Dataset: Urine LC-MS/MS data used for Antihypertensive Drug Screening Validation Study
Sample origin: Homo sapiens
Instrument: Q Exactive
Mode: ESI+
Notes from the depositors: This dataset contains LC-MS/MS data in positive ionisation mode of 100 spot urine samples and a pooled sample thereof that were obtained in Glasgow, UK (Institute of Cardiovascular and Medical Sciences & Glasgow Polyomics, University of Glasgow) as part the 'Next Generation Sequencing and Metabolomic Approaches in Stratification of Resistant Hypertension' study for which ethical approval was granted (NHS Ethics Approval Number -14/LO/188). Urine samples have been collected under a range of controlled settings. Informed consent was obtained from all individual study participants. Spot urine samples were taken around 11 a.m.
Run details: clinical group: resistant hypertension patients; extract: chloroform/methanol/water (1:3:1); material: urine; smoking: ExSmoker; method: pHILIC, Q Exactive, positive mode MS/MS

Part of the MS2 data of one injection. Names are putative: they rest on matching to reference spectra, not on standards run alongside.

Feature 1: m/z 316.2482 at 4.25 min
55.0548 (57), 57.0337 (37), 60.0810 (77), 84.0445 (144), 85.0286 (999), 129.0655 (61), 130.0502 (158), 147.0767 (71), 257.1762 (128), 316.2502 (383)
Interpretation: acylcarnitine; CAR 10:0; C17H33NO4; [M+H]+. The spectrum gives chain length, not branching or attachment site.
Peak formulas, by exact mass: 55.0548 C4H7+ | 60.0810 C3H10N+ | 84.0445 C4H6NO+ | 85.0286 C4H5O2+ | 130.0502 C5H8NO3+ | 316.2502 C17H34NO4+ precursor

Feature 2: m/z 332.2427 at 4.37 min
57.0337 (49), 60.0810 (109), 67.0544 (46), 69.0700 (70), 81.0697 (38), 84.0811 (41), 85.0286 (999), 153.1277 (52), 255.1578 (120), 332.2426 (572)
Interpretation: Level 3: CAR 10:0;O | C17H33NO5 | [M+H]+. Only the carbons, unsaturation and extra oxygens of the chain are known.
Peak formulas, by exact mass: 57.0337 C3H5O+ | 60.0810 C3H10N+ | 67.0544 C5H7+ | 69.0700 C5H9+ | 84.0811 C5H10N+ | 85.0286 C4H5O2+ | 153.1277 C10H17O+ | 332.2426 C17H34NO5+ precursor

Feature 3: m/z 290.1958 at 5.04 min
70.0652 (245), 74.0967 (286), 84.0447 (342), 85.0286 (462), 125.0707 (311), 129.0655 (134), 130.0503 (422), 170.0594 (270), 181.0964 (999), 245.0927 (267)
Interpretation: Lipid: CAR 7:0;O (C14H27NO5, [M+H]+). Only the carbons, unsaturation and extra oxygens of the chain are known.
Peak formulas, by exact mass: 70.0652 C4H8N+ | 74.0967 C4H12N+ | 84.0447 C4H6NO+ | 85.0286 C4H5O2+ | 130.0503 C5H8NO3+

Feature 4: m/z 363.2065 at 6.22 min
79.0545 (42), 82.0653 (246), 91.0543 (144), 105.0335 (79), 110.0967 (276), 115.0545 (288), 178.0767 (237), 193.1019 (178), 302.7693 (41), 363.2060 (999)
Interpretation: Level 3: C23H26N2O2 | [M+H]+ | Solifenacin or isomer | O=C(OC1CN2CCC1CC2)N1CCc2ccccc2C1c1ccccc1. Belongs to Tetrahydroisoquinolines.
Peak formulas, by exact mass: 79.0545 C6H7+ | 82.0653 C5H8N+ | 91.0543 C7H7+ | 105.0335 C7H5O+ | 110.0967 C7H12N+ | 115.0545 C9H7+ | 178.0767 C14H10+• | 193.1019 C15H13+ | 363.2060 C23H27N2O2+ precursor

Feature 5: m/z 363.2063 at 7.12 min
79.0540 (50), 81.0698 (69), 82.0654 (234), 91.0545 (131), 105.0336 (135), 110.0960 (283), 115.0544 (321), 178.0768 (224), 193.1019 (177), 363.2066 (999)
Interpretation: [M+H]+, C23H26N2O2, c1ccccc1C1c2ccccc2CCN1C(=O)OC1CN2CCC1CC2, Solifenacin [level 2]. Belongs to Tetrahydroisoquinolines.
Peak formulas, by exact mass: 79.0540 C6H7+ from *c1ccccc1 | 81.0698 C6H9+ | 82.0654 C5H8N+ | 91.0545 C7H7+ benzyl/tropylium | 105.0336 C7H5O+ | 110.0960 C7H12N+ from *C1CN2CCC1CC2 | 115.0544 C9H7+ | 178.0768 C14H10+• | 193.1019 C15H13+ | 363.2066 C23H27N2O2+ precursor

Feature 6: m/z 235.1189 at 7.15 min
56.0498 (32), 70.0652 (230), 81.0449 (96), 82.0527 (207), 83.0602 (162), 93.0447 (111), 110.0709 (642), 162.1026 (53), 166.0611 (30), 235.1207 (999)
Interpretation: Level 2: Cyclo(his-pro) | C11H14N4O2 | [M+H]+ | C1(Cc2cnc[nH]2)NC(=O)C2CCCN2C1=O. Compound class: Organic acids and derivatives > Carboxylic acids and derivatives.
Peak formulas, by exact mass: 56.0498 C3H6N+ | 70.0652 C4H8N+ pyrrolinium (proline/pyrrolidine immonium) | 81.0449 C4H5N2+ from *Cc1cnc[nH]1 | 83.0602 C4H7N2+ from *Cc1cnc[nH]1 | 93.0447 C5H5N2+ | 110.0709 C5H8N3+ histidine immonium | 162.1026 C9H12N3+ loss of C2H3NO2 | 166.0611 C7H8N3O2+ loss of C4H7N | 235.1207 C11H15N4O2+ precursor

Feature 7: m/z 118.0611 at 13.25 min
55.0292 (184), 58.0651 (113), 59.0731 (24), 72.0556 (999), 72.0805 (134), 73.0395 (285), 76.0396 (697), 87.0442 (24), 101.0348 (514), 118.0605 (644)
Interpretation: Neutral formula C3H7N3O2 ([M+H]+); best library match Glycocyamine, SMILES N=C(N)NCC(=O)O. Class: Carboxylic acids and derivatives.
Peak formulas, by exact mass: 55.0292 C2H3N2+ loss of CH5NO2 | 73.0395 C2H5N2O+ loss of CH3NO | 76.0396 C2H6NO2+ loss of CH2N2 | 101.0348 C3H5N2O2+ loss of NH3 | 118.0605 C3H8N3O2+ precursor

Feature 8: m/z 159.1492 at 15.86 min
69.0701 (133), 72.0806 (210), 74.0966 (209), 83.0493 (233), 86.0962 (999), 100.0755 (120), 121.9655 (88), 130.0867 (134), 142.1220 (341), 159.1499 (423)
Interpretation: Tentative: putrescine-C4:0 (C8H18N2O, [M+H]+), C(=O)(CCC)NCCCCN, or a close isomer. Alternative with the same formula: C3:0 Cadaverine (CCC(=O)NCCCCCN).
Peak formulas, by exact mass: 69.0701 C5H9+ loss of C3H10N2O | 72.0806 C4H10N+ loss of C4H9NO | 86.0962 C5H12N+ loss of C3H7NO | 100.0755 C5H10NO+ loss of C3H9N | 142.1220 C8H16NO+ loss of NH3 | 159.1499 C8H19N2O+ precursor

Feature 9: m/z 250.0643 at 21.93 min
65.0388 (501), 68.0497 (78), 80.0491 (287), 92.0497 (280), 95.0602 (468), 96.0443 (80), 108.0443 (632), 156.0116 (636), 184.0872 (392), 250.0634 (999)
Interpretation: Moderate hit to Sulfapyridine, Nc1ccc(S(=O)(=O)Nc2ccccn2)cc1; C11H11N3O2S as [M+H]+. The formula is firmer than the structure. Class: Benzenoids / Benzene and substituted derivatives.
Peak formulas, by exact mass: 65.0388 C5H5+ | 92.0497 C6H6N+ | 95.0602 C5H7N2+ | 108.0443 C6H6NO+ | 156.0116 C6H6NO2S+ loss of C5H6N2 | 184.0872 C11H10N3+ loss of H2O2S | 250.0634 C11H12N3O2S+ precursor

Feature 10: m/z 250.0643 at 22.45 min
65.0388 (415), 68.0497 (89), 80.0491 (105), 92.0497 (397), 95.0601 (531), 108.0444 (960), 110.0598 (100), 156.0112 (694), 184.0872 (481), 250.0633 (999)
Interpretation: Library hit: Sulfapyridine; C11H11N3O2S; [M+H]+; S(=O)(=O)(Nc1ccccn1)c1ccc(N)cc1. No standard was run, so an isomer is possible. Compound class: Benzene and substituted derivatives.
Peak formulas, by exact mass: 65.0388 C5H5+ | 92.0497 C6H6N+ from *c1ccc(N)cc1 | 95.0601 C5H7N2+ from *Nc1ccccn1 | 108.0444 C6H6NO+ | 110.0598 C6H8NO+ | 156.0112 C6H6NO2S+ from *S(=O)(=O)c1ccc(N)cc1 | 184.0872 C11H10N3+ loss of H2O2S | 250.0633 C11H12N3O2S+ precursor
